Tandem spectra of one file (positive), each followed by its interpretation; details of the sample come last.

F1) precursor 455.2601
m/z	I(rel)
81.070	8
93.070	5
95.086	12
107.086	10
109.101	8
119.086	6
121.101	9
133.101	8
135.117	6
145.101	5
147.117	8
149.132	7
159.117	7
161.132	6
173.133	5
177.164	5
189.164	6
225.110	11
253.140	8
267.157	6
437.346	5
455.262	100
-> Assigned ions: 147.117 C11H15+, 109.101 C8H13+, 107.086 C8H11+, 95.086 C7H11+. The ion is C24H39O8+. Retention 254 s.

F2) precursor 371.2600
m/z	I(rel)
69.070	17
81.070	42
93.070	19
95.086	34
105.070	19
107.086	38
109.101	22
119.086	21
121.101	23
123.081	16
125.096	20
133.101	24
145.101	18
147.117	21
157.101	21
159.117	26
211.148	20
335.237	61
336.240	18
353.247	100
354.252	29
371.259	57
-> Assigned ions: 353.247 C24H33O2+, 335.237 C24H31O+. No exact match. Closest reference: Deoxycholic acid, CC(CCC(=O)O)C1CCC2C3CCC4CC(O)CCC4(C)C3CC(O)C12C ([M+H-H2O]+ 375.2894), shifted by -4.0313 (-H4). Ion formula C24H35O3+. The link is tentative. Retention 254 s.

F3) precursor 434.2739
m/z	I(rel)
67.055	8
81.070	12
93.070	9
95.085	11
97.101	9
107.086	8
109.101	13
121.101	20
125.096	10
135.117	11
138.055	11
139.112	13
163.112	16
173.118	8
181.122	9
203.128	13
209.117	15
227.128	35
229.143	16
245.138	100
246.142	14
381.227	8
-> Fragments: 245.138 C12H21O5+, 227.128 C12H19O4+. Likely formula C21H36O8 ([M+NH4]+, ion C21H40NO8+). Retention 254 s.

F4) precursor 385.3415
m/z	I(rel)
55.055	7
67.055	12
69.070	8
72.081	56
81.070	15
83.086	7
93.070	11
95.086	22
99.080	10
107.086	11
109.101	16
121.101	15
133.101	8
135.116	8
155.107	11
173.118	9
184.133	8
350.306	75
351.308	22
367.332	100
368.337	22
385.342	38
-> Assigned ions: 367.332 C22H43N2O2+, 350.306 C22H40NO2+, 72.081 C4H10N+. Likely formula C22H44N2O3 ([M+H]+, ion C22H45N2O3+). Retention 256 s.

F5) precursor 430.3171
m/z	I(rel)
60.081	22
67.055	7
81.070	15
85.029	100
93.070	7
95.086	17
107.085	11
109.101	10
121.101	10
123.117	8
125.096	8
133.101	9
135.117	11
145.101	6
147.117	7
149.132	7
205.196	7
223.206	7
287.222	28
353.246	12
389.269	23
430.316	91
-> Peaks explained: 287.222 C16H31O4+, 95.086 C7H11+, 85.029 C4H5O2+, 60.081 C3H10N+. Level 3: CAR 16:1;O2 | C23H43NO6 | [M+H]+. Only the carbons, unsaturation and extra oxygens of the chain are known. Retention 256 s.

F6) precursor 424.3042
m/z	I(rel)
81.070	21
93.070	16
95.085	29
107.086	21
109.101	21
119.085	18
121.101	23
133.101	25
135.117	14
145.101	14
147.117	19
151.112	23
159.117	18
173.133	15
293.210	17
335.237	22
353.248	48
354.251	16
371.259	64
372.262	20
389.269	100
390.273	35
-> Ion formula probably C24H42NO5+. Retention 258 s.

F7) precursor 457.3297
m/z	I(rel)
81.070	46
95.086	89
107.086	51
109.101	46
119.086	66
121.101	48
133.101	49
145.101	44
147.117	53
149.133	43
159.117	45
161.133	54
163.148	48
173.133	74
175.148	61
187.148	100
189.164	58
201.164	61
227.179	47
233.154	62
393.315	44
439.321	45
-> Peaks explained: 187.148 C14H19+, 173.133 C13H17+, 95.086 C7H11+. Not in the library, but it fragments like Platanic acid (CC(=O)C1CCC2(C(=O)O)CCC3(C)C(CCC4C5(C)CCC(O)C(C)(C)C5CCC43C)C12) offset by -2.0157 = -H2. That gives C29H44O4 ([M+H]+). Probably two fewer hydrogens (one more ring or double bond); the site is not known. The scaffold is a hypothesis. Retention 259 s.

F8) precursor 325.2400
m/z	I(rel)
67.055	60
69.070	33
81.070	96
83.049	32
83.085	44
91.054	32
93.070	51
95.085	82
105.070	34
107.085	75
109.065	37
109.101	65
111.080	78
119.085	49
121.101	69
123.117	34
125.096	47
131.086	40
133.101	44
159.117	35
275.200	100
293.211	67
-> Peaks explained: 293.211 C18H29O3+, 275.200 C18H27O2+, 111.080 C7H11O+, 107.085 C8H11+, 95.085 C7H11+, 81.070 C6H9+. The ion is C19H33O4+. Retention 260 s.

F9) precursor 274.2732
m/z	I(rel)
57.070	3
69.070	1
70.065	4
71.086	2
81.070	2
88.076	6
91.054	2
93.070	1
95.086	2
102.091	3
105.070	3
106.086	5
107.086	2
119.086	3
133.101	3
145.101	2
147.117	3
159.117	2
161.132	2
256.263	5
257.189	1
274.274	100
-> Fragments: 256.263 C16H34NO+, 95.086 C7H11+, 57.070 C4H9+. The ion is C16H36NO2+. Retention 262 s.

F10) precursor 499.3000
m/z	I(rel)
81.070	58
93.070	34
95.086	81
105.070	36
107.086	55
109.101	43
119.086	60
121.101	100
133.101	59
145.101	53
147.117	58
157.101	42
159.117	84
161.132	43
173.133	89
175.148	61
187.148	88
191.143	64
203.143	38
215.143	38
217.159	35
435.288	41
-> Assigned ions: 187.148 C14H19+, 173.133 C13H17+, 159.117 C12H15+, 95.086 C7H11+. The ion is C30H43O6+. Likely class: Prenol lipids. Retention 262 s.

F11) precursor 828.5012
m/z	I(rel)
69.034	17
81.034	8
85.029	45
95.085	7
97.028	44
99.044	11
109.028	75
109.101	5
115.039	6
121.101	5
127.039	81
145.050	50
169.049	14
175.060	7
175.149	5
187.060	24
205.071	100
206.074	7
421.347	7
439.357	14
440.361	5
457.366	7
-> Peaks explained: 205.071 C8H13O6+, 145.050 C6H9O4+, 127.039 C6H7O3+, 109.028 C6H5O2+, 97.028 C5H5O2+, 85.029 C4H5O2+. Likely formula C43H70O14 ([M+NH4]+, ion C43H74NO14+). Likely class: Prenol lipids. Retention 263 s.

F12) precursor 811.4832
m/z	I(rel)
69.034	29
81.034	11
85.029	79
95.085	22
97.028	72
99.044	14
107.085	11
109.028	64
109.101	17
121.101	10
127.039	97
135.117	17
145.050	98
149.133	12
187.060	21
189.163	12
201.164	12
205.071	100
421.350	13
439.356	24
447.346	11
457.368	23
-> Main product ions: 205.071 C8H13O6+, 145.050 C6H9O4+, 127.039 C6H7O3+. Likely formula C43H70O14 ([M+H]+, ion C43H71O14+). Likely class: Prenol lipids. Retention 265 s.

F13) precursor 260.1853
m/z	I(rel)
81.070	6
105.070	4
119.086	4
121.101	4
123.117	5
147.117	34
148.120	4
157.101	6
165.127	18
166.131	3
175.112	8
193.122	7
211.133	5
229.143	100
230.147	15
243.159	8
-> Main product ions: 229.143 C12H21O4+, 147.117 C11H15+. Likely formula C13H22O4 ([M+NH4]+, ion C13H26NO4+). Retention 265 s.

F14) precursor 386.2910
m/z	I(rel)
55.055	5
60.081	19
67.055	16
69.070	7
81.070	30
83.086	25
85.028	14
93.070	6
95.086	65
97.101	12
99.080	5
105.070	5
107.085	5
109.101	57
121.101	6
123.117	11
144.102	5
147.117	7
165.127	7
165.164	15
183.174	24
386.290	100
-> Main product ions: 109.101 C8H13+, 95.086 C7H11+, 83.086 C6H11+, 81.070 C6H9+. The ion is C21H40NO5+. Retention 268 s.

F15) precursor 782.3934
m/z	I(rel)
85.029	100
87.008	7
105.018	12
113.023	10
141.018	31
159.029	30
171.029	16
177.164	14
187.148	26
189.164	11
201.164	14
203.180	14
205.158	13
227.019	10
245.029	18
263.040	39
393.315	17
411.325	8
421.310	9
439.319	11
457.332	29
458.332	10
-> Likely formula C39H56O15 ([M+NH4]+, ion C39H60NO15+). Retention 270 s.

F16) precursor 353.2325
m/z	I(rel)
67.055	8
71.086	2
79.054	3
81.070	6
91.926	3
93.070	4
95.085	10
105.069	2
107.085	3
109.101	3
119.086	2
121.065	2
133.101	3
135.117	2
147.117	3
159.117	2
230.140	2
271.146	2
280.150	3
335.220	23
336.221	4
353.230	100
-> Main product ions: 335.220 C20H31O4+, 95.085 C7H11+, 67.055 C5H7+. The ion is C20H33O5+. Retention 270 s.

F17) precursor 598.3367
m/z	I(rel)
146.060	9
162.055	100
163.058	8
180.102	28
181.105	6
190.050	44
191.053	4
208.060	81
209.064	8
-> Unknown. Retention 272 s.

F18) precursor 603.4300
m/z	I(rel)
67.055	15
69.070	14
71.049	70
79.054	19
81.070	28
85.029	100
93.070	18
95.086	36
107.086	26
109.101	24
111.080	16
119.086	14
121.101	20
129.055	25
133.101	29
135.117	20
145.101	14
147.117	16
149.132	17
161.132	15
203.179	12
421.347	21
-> Fragment formulas: 95.086 C7H11+, 85.029 C4H5O2+, 81.070 C6H9+, 71.049 C4H7O+. The ion is C36H59O7+. Likely class: Prenol lipids. Retention 272 s.

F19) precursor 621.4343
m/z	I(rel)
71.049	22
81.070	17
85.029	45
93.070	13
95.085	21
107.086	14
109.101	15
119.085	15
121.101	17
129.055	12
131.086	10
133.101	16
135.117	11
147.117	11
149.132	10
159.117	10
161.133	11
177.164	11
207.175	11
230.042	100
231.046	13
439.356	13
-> Main product ions: 95.085 C7H11+, 85.029 C4H5O2+, 81.070 C6H9+, 71.049 C4H7O+. Likely formula C36H60O8 ([M+H]+, ion C36H61O8+). Likely class: Prenol lipids. Retention 273 s.

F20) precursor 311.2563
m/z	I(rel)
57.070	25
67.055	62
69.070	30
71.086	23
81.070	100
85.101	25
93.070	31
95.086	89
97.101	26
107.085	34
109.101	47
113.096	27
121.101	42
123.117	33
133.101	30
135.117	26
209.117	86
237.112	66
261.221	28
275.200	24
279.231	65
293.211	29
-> Fragments: 279.231 C18H31O2+, 95.086 C7H11+, 81.070 C6H9+, 67.055 C5H7+. The ion is C19H35O3+. Retention 274 s.

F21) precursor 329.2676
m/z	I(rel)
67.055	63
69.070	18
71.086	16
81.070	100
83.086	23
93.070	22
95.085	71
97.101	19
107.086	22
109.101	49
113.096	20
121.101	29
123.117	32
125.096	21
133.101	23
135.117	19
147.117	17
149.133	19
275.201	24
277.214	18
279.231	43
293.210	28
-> Likely formula C19H36O4 ([M+H]+, ion C19H37O4+). Retention 275 s.

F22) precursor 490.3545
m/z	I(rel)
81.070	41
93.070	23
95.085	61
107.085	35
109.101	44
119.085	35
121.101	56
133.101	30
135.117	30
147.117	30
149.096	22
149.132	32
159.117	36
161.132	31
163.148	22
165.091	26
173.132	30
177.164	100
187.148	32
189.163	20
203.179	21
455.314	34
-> Fragments: 177.164 C13H21+, 159.117 C12H15+, 119.085 C9H11+, 109.101 C8H13+, 95.085 C7H11+, 81.070 C6H9+. Likely formula C29H44O5 ([M+NH4]+, ion C29H48NO5+). Retention 276 s.

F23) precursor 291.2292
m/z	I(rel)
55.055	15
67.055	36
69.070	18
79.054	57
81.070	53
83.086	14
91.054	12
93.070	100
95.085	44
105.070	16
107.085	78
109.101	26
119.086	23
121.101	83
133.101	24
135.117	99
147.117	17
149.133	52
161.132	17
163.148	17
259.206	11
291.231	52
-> Peaks explained: 135.117 C10H15+, 93.070 C7H9+. The ion is C19H31O2+. Likely class: Fatty Acyls. Retention 277 s.

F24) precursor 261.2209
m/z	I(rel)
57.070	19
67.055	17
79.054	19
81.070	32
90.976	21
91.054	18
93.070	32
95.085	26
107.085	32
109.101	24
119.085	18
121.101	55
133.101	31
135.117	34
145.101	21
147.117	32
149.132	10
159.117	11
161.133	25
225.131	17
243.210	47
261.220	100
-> Fragment formulas: 243.210 C18H27+, 135.117 C10H15+. The ion is C18H29O+. Retention 281 s.

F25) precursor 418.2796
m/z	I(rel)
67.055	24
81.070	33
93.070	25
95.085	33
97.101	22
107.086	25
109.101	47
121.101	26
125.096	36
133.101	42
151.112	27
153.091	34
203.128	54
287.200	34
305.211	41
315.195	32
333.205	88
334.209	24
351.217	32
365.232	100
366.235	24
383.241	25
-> Assigned ions: 365.232 C21H33O5+, 333.205 C20H29O4+, 203.128 C10H19O4+. Likely formula C21H36O7 ([M+NH4]+, ion C21H40NO7+). Retention 281 s.

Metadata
Species: Mus musculus
Acquired on: Q Exactive
Study design: Fecal metabolomics of mice subjected to sleep disruption compared with undisturbed controls. Mice on regular chow or high-fat diet were sampled before sleep disruption and 2 and 4 days after it began.
Preparation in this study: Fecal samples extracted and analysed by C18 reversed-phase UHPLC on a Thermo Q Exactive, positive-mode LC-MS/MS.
Medium: regular chow diet
Method: C18 RP UHPLC, Q Exactive, positive mode
Treatment: sleep disruption
Time: before sleep disruption
Material: feces
Strain: C57BL/6N
Latitude and longitude as deposited: 42.06 N, 87.67 W
Project: ONR MouseStudy
